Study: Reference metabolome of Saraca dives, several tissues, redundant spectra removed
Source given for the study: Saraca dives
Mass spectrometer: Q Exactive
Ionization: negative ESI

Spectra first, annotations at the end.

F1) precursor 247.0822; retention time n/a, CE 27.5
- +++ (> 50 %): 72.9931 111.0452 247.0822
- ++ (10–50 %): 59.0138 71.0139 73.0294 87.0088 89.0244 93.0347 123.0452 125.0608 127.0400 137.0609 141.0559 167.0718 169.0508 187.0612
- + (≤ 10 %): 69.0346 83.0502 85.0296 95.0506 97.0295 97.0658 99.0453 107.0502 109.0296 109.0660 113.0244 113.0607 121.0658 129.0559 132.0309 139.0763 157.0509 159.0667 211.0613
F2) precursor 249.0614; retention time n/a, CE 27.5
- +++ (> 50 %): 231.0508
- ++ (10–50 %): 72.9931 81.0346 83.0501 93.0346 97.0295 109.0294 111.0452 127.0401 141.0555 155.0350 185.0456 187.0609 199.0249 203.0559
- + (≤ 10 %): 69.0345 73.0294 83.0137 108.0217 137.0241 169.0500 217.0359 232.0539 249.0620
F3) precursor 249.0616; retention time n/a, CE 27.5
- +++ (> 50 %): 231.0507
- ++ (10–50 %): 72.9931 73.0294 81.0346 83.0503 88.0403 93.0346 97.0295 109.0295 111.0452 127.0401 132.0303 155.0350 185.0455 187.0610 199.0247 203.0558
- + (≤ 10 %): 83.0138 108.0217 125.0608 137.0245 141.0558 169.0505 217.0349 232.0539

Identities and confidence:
F1 (247.0822): The ion is C10H15O7-.
Assigned peaks: 247.0822 C10H15O7- precursor | 211.0613 C10H11O5- loss of 2 H2O | 187.0612 C8H11O5- loss of C2H4O2 | 169.0508 C8H9O4- loss of C2H6O3 | 167.0718 C9H11O3- loss of CH4O4 | 159.0667 C7H11O4- loss of C3H4O3 | 157.0509 C7H9O4- loss of C3H6O3 | 141.0559 C7H9O3- | 139.0763 C8H11O2- | 137.0609 C8H9O2- | 129.0559 C6H9O3- | 127.0400 C6H7O3- | 125.0608 C7H9O2- | 123.0452 C7H7O2- | 121.0658 C8H9O- | 113.0607 C6H9O2- | 113.0244 C5H5O3- | 111.0452 C6H7O2- | 109.0660 C7H9O- | 109.0296 C6H5O2- | 107.0502 C7H7O- | 99.0453 C5H7O2- | 97.0658 C6H9O- | 97.0295 C5H5O2- | 95.0506 C6H7O- | 93.0347 C6H5O- | 89.0244 C3H5O3- | 87.0088 C3H3O3- | 85.0296 C4H5O2- | 83.0502 C5H7O- | 73.0294 C3H5O2- | 72.9931 C2HO3- | 71.0139 C3H3O2- | 69.0346 C4H5O- | 59.0138 C2H3O2-
F2 (249.0614): The ion is C9H13O8-. Estimated probability 1.00.
Assigned peaks: 249.0620 C9H13O8- precursor | 231.0508 C9H11O7- loss of H2O | 217.0359 C8H9O7- loss of CH4O | 203.0559 C8H11O6- loss of CH2O2 | 199.0249 C8H7O6- loss of CH6O2 | 187.0609 C8H11O5- loss of CH2O3 | 185.0456 C8H9O5- loss of CH2O2 + H2O | 169.0500 C8H9O4- loss of CH4O4 | 155.0350 C7H7O4- loss of C2H6O4 | 141.0555 C7H9O3- | 137.0241 C7H5O3- | 127.0401 C6H7O3- | 111.0452 C6H7O2- | 109.0294 C6H5O2- | 97.0295 C5H5O2- | 93.0346 C6H5O- | 83.0501 C5H7O- | 83.0137 C4H3O2- | 81.0346 C5H5O- | 73.0294 C3H5O2- | 72.9931 C2HO3- | 69.0345 C4H5O-
F3 (249.0616): The ion is C9H13O8-. Estimated probability 1.00.
Assigned peaks: 231.0507 C9H11O7- loss of H2O | 217.0349 C8H9O7- loss of CH4O | 203.0558 C8H11O6- loss of CH2O2 | 199.0247 C8H7O6- loss of CH6O2 | 187.0610 C8H11O5- loss of CH2O3 | 185.0455 C8H9O5- loss of CH2O2 + H2O | 169.0505 C8H9O4- loss of CH4O4 | 155.0350 C7H7O4- loss of C2H6O4 | 141.0558 C7H9O3- | 137.0245 C7H5O3- | 127.0401 C6H7O3- | 125.0608 C7H9O2- | 111.0452 C6H7O2- | 109.0295 C6H5O2- | 97.0295 C5H5O2- | 93.0346 C6H5O- | 83.0503 C5H7O- | 83.0138 C4H3O2- | 81.0346 C5H5O- | 73.0294 C3H5O2- | 72.9931 C2HO3-
